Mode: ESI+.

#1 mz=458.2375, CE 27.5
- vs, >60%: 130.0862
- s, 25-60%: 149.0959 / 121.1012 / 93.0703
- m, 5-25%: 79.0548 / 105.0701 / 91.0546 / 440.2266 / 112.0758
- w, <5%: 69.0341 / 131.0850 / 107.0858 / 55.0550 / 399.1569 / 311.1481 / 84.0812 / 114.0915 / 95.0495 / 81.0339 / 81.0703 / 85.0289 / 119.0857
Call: Best ion formula, uncertain: C22H36NO9+.
Peak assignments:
  149.0959: C10H13O+
  131.0850: C10H11+
  130.0862: C6H12NO2+
  121.1012: C9H13+
  112.0758: C6H10NO+
  107.0858: C8H11+
  105.0701: C8H9+
  93.0703: C7H9+
  91.0546: C7H7+
  79.0548: C6H7+
  69.0341: C4H5O+
  55.0550: C4H7+

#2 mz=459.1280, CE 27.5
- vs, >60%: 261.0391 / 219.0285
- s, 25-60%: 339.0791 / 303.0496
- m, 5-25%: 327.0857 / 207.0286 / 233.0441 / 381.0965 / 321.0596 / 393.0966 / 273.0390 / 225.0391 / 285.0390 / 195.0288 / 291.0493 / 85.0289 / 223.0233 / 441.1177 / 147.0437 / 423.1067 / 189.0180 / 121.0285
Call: The ion is C23H23O10+.
Peak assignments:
  441.1177: C23H21O9+ (loss of H2O)
  423.1067: C23H19O8+ (loss of 2 H2O)
  393.0966: C22H17O7+ (loss of CH6O3)
  381.0965: C21H17O7+ (loss of C2H6O3)
  327.0857: C18H15O6+
  303.0496: C15H11O7+
  291.0493: C14H11O7+
  285.0390: C15H9O6+
  273.0390: C14H9O6+
  261.0391: C13H9O6+
  233.0441: C12H9O5+
  225.0391: C10H9O6+
  223.0233: C10H7O6+
  219.0285: C11H7O5+
  207.0286: C10H7O5+
  195.0288: C9H7O5+
  147.0437: C9H7O2+
  121.0285: C7H5O2+
  85.0289: C4H5O2+

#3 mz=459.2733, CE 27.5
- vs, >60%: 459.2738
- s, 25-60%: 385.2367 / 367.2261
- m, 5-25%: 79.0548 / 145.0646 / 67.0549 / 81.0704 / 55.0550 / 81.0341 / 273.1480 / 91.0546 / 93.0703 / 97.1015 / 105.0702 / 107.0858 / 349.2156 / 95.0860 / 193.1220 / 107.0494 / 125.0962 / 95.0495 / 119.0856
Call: The ion is C27H39O6+.
Peak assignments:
  459.2738: C27H39O6+ precursor
  385.2367: C24H33O4+ (loss of C3H6O2)
  367.2261: C24H31O3+ (loss of C3H8O3)
  349.2156: C24H29O2+
  273.1480: C17H21O3+
  193.1220: C12H17O2+
  145.0646: C10H9O+
  125.0962: C8H13O+
  119.0856: C9H11+
  107.0858: C8H11+
  107.0494: C7H7O+
  105.0702: C8H9+
  97.1015: C7H13+
  95.0860: C7H11+
  95.0495: C6H7O+
  93.0703: C7H9+
  91.0546: C7H7+
  81.0704: C6H9+
  81.0341: C5H5O+
  79.0548: C6H7+
  67.0549: C5H7+
  55.0550: C4H7+

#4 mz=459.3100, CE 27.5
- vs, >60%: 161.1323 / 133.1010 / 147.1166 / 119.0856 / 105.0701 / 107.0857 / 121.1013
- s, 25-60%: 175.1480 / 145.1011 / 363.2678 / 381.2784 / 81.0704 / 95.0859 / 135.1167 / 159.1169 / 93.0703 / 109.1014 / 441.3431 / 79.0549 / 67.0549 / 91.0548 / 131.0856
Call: The ion is C28H43O5+.
Peak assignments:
  381.2784: C26H37O2+ (loss of C2H6O3)
  363.2678: C26H35O+ (loss of C2H8O4)
  175.1480: C13H19+
  161.1323: C12H17+
  159.1169: C12H15+
  147.1166: C11H15+
  145.1011: C11H13+
  135.1167: C10H15+
  133.1010: C10H13+
  131.0856: C10H11+
  121.1013: C9H13+
  119.0856: C9H11+
  109.1014: C8H13+
  107.0857: C8H11+
  105.0701: C8H9+
  95.0859: C7H11+
  93.0703: C7H9+
  91.0548: C7H7+
  81.0704: C6H9+
  79.0549: C6H7+
  67.0549: C5H7+

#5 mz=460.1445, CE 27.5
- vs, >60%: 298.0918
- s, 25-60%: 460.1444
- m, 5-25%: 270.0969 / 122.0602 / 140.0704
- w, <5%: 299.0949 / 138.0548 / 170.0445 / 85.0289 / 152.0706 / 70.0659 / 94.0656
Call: Best ion formula, uncertain: C19H26NO12+.
Peak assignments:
  460.1444: C19H26NO12+ precursor
  298.0918: C13H16NO7+
  270.0969: C12H16NO6+
  140.0704: C7H10NO2+
  122.0602: C7H8NO+

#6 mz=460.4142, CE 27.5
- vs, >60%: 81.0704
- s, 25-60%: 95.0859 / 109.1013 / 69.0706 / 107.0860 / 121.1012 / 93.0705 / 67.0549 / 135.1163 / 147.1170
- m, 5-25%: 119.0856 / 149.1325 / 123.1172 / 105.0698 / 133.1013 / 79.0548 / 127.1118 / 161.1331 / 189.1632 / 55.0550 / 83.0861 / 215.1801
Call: Ion C30H54NO2+, likely [M+NH4]+ of C30H50O2; structure open.
Peak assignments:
  215.1801: C16H23+
  189.1632: C14H21+
  161.1331: C12H17+
  149.1325: C11H17+
  147.1170: C11H15+
  135.1163: C10H15+
  133.1013: C10H13+
  127.1118: C8H15O+
  123.1172: C9H15+
  121.1012: C9H13+
  119.0856: C9H11+
  109.1013: C8H13+
  107.0860: C8H11+
  105.0698: C8H9+
  95.0859: C7H11+
  93.0705: C7H9+
  83.0861: C6H11+
  81.0704: C6H9+
  79.0548: C6H7+
  69.0706: C5H9+
  67.0549: C5H7+
  55.0550: C4H7+
Ranked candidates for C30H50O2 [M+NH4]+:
  diepoxysqualene, CC(=CCCC=C(C)CCC=C(C)CCC1OC1(C)C)CCC=C(C)CCC1OC1(C)C, p=20%
  CC(=CCCC=C(C)CCC1OC1(C)C)CCC=C(C)CCC=C(C)CCC1OC1(C)C, p=3%
  none of these, p=77%

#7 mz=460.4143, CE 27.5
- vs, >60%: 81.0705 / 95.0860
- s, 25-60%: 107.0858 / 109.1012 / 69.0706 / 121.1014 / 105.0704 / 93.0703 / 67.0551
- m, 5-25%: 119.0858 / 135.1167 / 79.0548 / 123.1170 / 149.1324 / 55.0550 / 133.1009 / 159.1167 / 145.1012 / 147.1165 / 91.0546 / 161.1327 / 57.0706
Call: Ion C30H54NO2+, likely [M+NH4]+ of C30H50O2; structure open. Class: Prenol lipids.
Peak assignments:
  161.1327: C12H17+
  159.1167: C12H15+
  149.1324: C11H17+
  147.1165: C11H15+
  145.1012: C11H13+
  135.1167: C10H15+
  133.1009: C10H13+
  123.1170: C9H15+
  121.1014: C9H13+
  119.0858: C9H11+
  109.1012: C8H13+
  107.0858: C8H11+
  105.0704: C8H9+
  95.0860: C7H11+
  93.0703: C7H9+
  91.0546: C7H7+
  81.0705: C6H9+
  79.0548: C6H7+
  69.0706: C5H9+
  67.0551: C5H7+
  57.0706: C4H9+
  55.0550: C4H7+
Ranked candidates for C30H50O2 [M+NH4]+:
  diepoxysqualene, CC(=CCCC=C(C)CCC=C(C)CCC1OC1(C)C)CCC=C(C)CCC1OC1(C)C, p=20%
  CC(=CCCC=C(C)CCC1OC1(C)C)CCC=C(C)CCC=C(C)CCC1OC1(C)C, p=3%
  none of these, p=77%

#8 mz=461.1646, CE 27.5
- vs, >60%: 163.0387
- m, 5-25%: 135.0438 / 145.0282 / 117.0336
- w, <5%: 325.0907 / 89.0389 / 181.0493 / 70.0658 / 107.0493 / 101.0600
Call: Ion C20H29O12+, likely [M+H]+ of C20H28O12; structure open. Class: Fatty Acyls.
Peak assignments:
  163.0387: C9H7O3+
  145.0282: C9H5O2+
  135.0438: C8H7O2+
  117.0336: C8H5O+
Ranked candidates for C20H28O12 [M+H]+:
  CC(O)(CO)C(O)COC1OC(COC(=O)C=Cc2ccc(O)c(O)c2)C(O)C(O)C1O, p=11%
  CC(O)(COC1OC(COC(=O)C=Cc2ccc(O)c(O)c2)C(O)C(O)C1O)C(O)CO (in silico), p=4%
  none of these, p=85%

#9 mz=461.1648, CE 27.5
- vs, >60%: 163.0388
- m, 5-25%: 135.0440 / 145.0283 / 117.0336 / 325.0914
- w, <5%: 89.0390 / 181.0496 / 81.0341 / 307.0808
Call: Ion C20H29O12+, likely [M+H]+ of C20H28O12; structure open.
Peak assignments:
  325.0914: C15H17O8+
  163.0388: C9H7O3+
  145.0283: C9H5O2+
  135.0440: C8H7O2+
  117.0336: C8H5O+
  89.0390: C7H5+
Ranked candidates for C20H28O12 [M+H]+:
  CC(O)(CO)C(O)COC1OC(COC(=O)C=Cc2ccc(O)c(O)c2)C(O)C(O)C1O, p=11%
  CC(O)(COC1OC(COC(=O)C=Cc2ccc(O)c(O)c2)C(O)C(O)C1O)C(O)CO (in silico), p=4%
  none of these, p=85%

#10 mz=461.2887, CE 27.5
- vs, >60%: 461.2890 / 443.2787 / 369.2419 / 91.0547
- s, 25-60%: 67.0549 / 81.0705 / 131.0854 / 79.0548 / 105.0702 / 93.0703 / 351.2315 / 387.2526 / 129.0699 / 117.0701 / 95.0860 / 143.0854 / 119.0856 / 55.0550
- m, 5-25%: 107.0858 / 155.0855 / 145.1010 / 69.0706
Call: The ion is C27H41O6+.
Peak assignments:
  461.2890: C27H41O6+ precursor
  443.2787: C27H39O5+ (loss of H2O)
  387.2526: C24H35O4+ (loss of C3H6O2)
  369.2419: C24H33O3+ (loss of C3H8O3)
  351.2315: C24H31O2+
  155.0855: C12H11+
  145.1010: C11H13+
  143.0854: C11H11+
  131.0854: C10H11+
  129.0699: C10H9+
  119.0856: C9H11+
  117.0701: C9H9+
  107.0858: C8H11+
  105.0702: C8H9+
  95.0860: C7H11+
  93.0703: C7H9+
  91.0547: C7H7+
  81.0705: C6H9+
  79.0548: C6H7+
  69.0706: C5H9+
  67.0549: C5H7+
  55.0550: C4H7+

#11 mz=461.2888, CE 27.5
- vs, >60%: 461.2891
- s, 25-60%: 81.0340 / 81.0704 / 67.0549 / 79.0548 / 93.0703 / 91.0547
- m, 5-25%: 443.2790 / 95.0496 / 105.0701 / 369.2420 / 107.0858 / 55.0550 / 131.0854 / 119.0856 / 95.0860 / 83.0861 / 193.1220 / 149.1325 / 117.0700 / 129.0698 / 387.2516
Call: The ion is C27H41O6+.
Peak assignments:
  461.2891: C27H41O6+ precursor
  443.2790: C27H39O5+ (loss of H2O)
  369.2420: C24H33O3+ (loss of C3H8O3)
  193.1220: C12H17O2+
  149.1325: C11H17+
  131.0854: C10H11+
  129.0698: C10H9+
  119.0856: C9H11+
  117.0700: C9H9+
  107.0858: C8H11+
  105.0701: C8H9+
  95.0860: C7H11+
  95.0496: C6H7O+
  93.0703: C7H9+
  91.0547: C7H7+
  83.0861: C6H11+
  81.0704: C6H9+
  81.0340: C5H5O+
  79.0548: C6H7+
  67.0549: C5H7+
  55.0550: C4H7+

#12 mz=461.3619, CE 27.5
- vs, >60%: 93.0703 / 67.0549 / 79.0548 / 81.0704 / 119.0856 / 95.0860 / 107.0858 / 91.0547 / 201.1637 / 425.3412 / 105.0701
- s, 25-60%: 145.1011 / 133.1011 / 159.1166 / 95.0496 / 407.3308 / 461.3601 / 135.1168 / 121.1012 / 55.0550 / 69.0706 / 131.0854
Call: The ion is C29H49O4+.
Peak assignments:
  461.3601: C29H49O4+ precursor
  425.3412: C29H45O2+ (loss of 2 H2O)
  407.3308: C29H43O+ (loss of 3 H2O)
  201.1637: C15H21+
  159.1166: C12H15+
  145.1011: C11H13+
  135.1168: C10H15+
  133.1011: C10H13+
  131.0854: C10H11+
  121.1012: C9H13+
  119.0856: C9H11+
  107.0858: C8H11+
  105.0701: C8H9+
  95.0860: C7H11+
  95.0496: C6H7O+
  93.0703: C7H9+
  91.0547: C7H7+
  81.0704: C6H9+
  79.0548: C6H7+
  69.0706: C5H9+
  67.0549: C5H7+
  55.0550: C4H7+

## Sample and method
Organism listed for the study: Ziziphus jujuba
Instrument: Q Exactive
Dataset: Reference metabolome of Ziziphus jujuba, several tissues, redundant spectra removed
